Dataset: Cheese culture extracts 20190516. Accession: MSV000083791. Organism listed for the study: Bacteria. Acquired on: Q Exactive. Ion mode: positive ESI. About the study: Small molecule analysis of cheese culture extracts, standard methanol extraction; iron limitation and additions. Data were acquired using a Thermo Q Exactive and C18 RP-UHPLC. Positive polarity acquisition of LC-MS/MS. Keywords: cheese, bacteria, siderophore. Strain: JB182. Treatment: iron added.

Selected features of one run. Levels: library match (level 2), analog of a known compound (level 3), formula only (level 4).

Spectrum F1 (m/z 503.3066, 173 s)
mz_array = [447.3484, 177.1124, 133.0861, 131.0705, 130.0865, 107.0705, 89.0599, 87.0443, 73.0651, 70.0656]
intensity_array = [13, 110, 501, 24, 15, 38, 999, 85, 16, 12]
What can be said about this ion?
Neutral formula C22H46O12 ([M+H]+); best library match undecaethylene glycol, SMILES C(COCCOCCOCCOCCOCCOCCO)OCCOCCOCCOCCO.
Fragment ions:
  m/z 87.0443 C4H7O2+
  m/z 89.0599 C4H9O2+ (*CCOCCO)
  m/z 107.0705 C4H11O3+ (*OCCOCCO)
  m/z 131.0705 C6H11O3+
  m/z 133.0861 C6H13O3+ (*CCOCCOCCO)
  m/z 177.1124 C8H17O4+ (*CCOCCOCCOCCO)

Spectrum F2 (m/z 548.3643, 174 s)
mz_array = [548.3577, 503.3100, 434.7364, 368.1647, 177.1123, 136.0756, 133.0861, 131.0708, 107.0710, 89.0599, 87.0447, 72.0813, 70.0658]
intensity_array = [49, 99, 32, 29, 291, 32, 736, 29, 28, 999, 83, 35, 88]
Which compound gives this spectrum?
C24H54NO12+; most likely C24H50O12 as [M+NH4]+. No structure assigned. Class: Organooxygen compounds.
Possible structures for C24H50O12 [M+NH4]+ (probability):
  CCOCCOCCOCCOCCOCCOCCOCCOCCOCCOCCOCCO (in silico) 0.13
  other 0.87
Fragment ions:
  m/z 87.0447 C4H7O2+
  m/z 89.0599 C4H9O2+
  m/z 133.0861 C6H13O3+
  m/z 177.1123 C8H17O4+

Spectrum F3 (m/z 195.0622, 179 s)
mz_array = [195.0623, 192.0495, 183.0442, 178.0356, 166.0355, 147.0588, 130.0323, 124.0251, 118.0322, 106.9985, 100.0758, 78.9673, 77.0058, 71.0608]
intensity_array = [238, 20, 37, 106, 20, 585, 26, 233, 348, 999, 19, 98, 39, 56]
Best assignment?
Composition C6H15N2OS2+; not identified further.
Fragment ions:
  m/z 71.0608 C3H7N2+
  m/z 78.9673 CH3S2+
  m/z 106.9985 C3H7S2+ (C3H8N2O lost)
  m/z 118.0322 C4H8NOS+ (C2H7NS lost)
  m/z 124.0251 C3H10NS2+ (C3H5NO lost)
  m/z 147.0588 C5H11N2OS+ (CH4S lost)
  m/z 178.0356 C6H12NOS2+ (NH3 lost)
  m/z 195.0623 precursor

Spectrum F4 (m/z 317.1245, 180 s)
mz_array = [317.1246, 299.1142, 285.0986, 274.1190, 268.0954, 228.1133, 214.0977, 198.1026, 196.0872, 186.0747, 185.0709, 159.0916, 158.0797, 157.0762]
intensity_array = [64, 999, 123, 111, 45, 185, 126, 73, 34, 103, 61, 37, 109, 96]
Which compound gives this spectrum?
C15H17N4O4+; most likely C15H16N4O4 as [M+H]+. No structure assigned. Class: Pteridines and derivatives.
Fragment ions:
  m/z 157.0762 C10H9N2+
  m/z 185.0709 C11H9N2O+
  m/z 186.0747 C6H10N4O3+•
  m/z 198.1026 C12H12N3+
  m/z 214.0977 C12H12N3O+
  m/z 228.1133 C13H14N3O+ (C2H3NO3 lost)
  m/z 274.1190 C14H16N3O3+ (HNCO lost)
  m/z 285.0986 C14H13N4O3+ (CH4O lost)
  m/z 299.1142 C15H15N4O3+ (H2O lost)
  m/z 317.1246 precursor

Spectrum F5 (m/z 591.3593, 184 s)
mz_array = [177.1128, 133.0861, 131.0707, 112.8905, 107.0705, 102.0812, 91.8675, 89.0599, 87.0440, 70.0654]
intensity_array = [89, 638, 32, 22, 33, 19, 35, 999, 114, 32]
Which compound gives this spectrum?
[M+H]+ of C26H54O14. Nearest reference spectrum HO-PEG13-OH, OCCOCCOCCOCCOCCOCCOCCOCCOCCOCCOCCOCCOCCO; the fit is partial, so an isomer is as likely.
Fragment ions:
  m/z 87.0440 C4H7O2+
  m/z 89.0599 C4H9O2+
  m/z 131.0707 C6H11O3+
  m/z 133.0861 C6H13O3+
  m/z 177.1128 C8H17O4+

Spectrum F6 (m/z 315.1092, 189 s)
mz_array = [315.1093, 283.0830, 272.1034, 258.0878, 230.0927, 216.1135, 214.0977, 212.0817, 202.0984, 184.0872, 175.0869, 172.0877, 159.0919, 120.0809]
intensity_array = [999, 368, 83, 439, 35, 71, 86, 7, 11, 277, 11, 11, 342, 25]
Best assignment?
C15H15N4O4+; most likely C15H14N4O4 as [M+H]+. No structure assigned. Class: Pteridines and derivatives.
Fragment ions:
  m/z 120.0809 C8H10N+
  m/z 159.0919 C10H11N2+
  m/z 184.0872 C11H10N3+
  m/z 214.0977 C12H12N3O+
  m/z 216.1135 C12H14N3O+ (C3HNO3 lost)
  m/z 230.0927 C12H12N3O2+ (C3H3NO2 lost)
  m/z 258.0878 C13H12N3O3+ (C2H3NO lost)
  m/z 272.1034 C14H14N3O3+ (HNCO lost)
  m/z 283.0830 C14H11N4O3+ (CH4O lost)
  m/z 315.1093 precursor

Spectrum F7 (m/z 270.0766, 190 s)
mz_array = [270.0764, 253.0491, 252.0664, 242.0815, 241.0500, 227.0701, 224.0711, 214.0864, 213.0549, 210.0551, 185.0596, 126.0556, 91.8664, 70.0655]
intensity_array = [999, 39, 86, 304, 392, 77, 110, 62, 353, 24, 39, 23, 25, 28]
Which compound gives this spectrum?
Composition C15H12NO4+; not identified further.
Fragment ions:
  m/z 185.0596 C12H9O2+ (C3H3NO2 lost)
  m/z 210.0551 C13H8NO2+ (C2H4O2 lost)
  m/z 213.0549 C13H9O3+ (C2H3NO lost)
  m/z 214.0864 C13H12NO2+ (C2O2 lost)
  m/z 224.0711 C14H10NO2+ (CH2O2 lost)
  m/z 227.0701 C14H11O3+ (HNCO lost)
  m/z 241.0500 C14H9O4+ (CH3N lost)
  m/z 242.0815 C14H12NO3+ (CO lost)
  m/z 252.0664 C15H10NO3+ (H2O lost)
  m/z 253.0491 C15H9O4+ (NH3 lost)
  m/z 270.0764 precursor

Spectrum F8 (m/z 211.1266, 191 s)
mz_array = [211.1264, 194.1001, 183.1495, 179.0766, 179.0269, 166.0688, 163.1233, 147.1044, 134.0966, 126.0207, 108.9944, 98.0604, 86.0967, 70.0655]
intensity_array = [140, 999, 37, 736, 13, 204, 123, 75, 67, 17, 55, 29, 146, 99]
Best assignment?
C11H19N2S+; most likely C11H18N2S as [M+H]+. No structure assigned.
Fragment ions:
  m/z 70.0655 C4H8N+
  m/z 86.0967 C5H12N+
  m/z 134.0966 C9H12N+ (C2H7NS lost)
  m/z 163.1233 C10H15N2+ (CH4S lost)
  m/z 166.0688 C9H12NS+ (C2H7N lost)
  m/z 179.0766 C10H13NS+•
  m/z 194.1001 C11H16NS+ (NH3 lost)
  m/z 211.1264 precursor

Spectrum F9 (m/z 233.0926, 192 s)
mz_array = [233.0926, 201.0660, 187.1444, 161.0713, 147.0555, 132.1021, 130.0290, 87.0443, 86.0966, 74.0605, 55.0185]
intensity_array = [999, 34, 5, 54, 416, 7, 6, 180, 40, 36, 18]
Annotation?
C12H13N2O3+; most likely C12H12N2O3 as [M+H]+. No structure assigned.
Possible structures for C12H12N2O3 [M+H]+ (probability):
  methyl 3-(4-oxoquinazolin-3-yl)propanoate, COC(=O)CCn1cnc2ccccc2c1=O 0.23
  other 0.77
Fragment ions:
  m/z 55.0185 C3H3O+
  m/z 74.0605 C3H8NO+
  m/z 87.0443 C4H7O2+
  m/z 147.0555 C8H7N2O+ (C4H6O2 lost)
  m/z 161.0713 C9H9N2O+ (C3H4O2 lost)
  m/z 201.0660 C11H9N2O2+ (CH4O lost)
  m/z 233.0926 precursor

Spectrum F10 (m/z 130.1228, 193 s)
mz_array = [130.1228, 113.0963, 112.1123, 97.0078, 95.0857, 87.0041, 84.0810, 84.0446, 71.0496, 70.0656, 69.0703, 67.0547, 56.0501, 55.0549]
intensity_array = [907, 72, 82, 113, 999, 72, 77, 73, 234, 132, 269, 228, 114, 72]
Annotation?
Composition C7H16NO+; not identified further.
Fragment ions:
  m/z 55.0549 C4H7+ (C3H9NO lost)
  m/z 56.0501 C3H6N+ (C4H10O lost)
  m/z 67.0547 C5H7+ (C2H9NO lost)
  m/z 69.0703 C5H9+ (C2H7NO lost)
  m/z 70.0656 C4H8N+ (C3H8O lost)
  m/z 71.0496 C4H7O+ (C3H9N lost)
  m/z 84.0810 C5H10N+ (C2H6O lost)
  m/z 95.0857 C7H11+ (H2O + NH3 lost)
  m/z 112.1123 C7H14N+ (H2O lost)
  m/z 113.0963 C7H13O+ (NH3 lost)
  m/z 130.1228 precursor

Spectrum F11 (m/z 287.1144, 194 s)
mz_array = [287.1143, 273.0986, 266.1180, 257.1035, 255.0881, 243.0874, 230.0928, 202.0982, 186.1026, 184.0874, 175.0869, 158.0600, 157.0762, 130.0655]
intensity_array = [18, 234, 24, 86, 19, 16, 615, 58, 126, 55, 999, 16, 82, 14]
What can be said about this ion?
C14H15N4O3+; most likely C14H14N4O3 as [M+H]+. No structure assigned. Class: Pteridines and derivatives.
Possible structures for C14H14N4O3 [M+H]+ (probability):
  10-(methoxymethyl)-7,8-dimethylbenzo[g]pteridine-2,4-dione, COCn1c2nc(=O)[nH]c(=O)c-2nc2cc(C)c(C)cc21 0.32
  10-(2-hydroxyethyl)-7,8-dimethylbenzo[g]pteridine-2,4-dione, Cc1cc2nc3c(=O)[nH]c(=O)nc-3n(CCO)c2cc1C 0.08
  COCn1c(=O)nc(O)c2nc3cc(C)c(C)cc3nc21 (in silico) 0.04
  Cc1cc2c(cc1C)[n+]([O-])c1c(=O)n(C)c(=O)nc-1n2C 0.03
  other 0.53
Fragment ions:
  m/z 157.0762 C10H9N2+
  m/z 175.0869 C10H11N2O+
  m/z 184.0874 C11H10N3+
  m/z 186.1026 C11H12N3+
  m/z 202.0982 C11H12N3O+ (C3H3NO2 lost)
  m/z 230.0928 C12H12N3O2+ (C2H3NO lost)
  m/z 257.1035 C13H13N4O2+ (CH2O lost)
  m/z 273.0986 C13H13N4O3+ (CH2 lost)
  m/z 287.1143 precursor

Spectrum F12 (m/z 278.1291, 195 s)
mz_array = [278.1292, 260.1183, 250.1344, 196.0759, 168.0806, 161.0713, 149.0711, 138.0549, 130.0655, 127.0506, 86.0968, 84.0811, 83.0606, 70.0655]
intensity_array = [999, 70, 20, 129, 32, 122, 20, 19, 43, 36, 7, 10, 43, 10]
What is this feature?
C17H16N3O+; most likely C17H15N3O as [M+H]+. No structure assigned.
Fragment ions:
  m/z 70.0655 C4H8N+
  m/z 83.0606 C4H7N2+
  m/z 84.0811 C5H10N+
  m/z 130.0655 C9H8N+
  m/z 149.0711 C8H9N2O+
  m/z 161.0713 C9H9N2O+
  m/z 168.0806 C12H10N+
  m/z 196.0759 C13H10NO+ (C4H6N2 lost)
  m/z 250.1344 C16H16N3+ (CO lost)
  m/z 260.1183 C17H14N3+ (H2O lost)
  m/z 278.1292 precursor
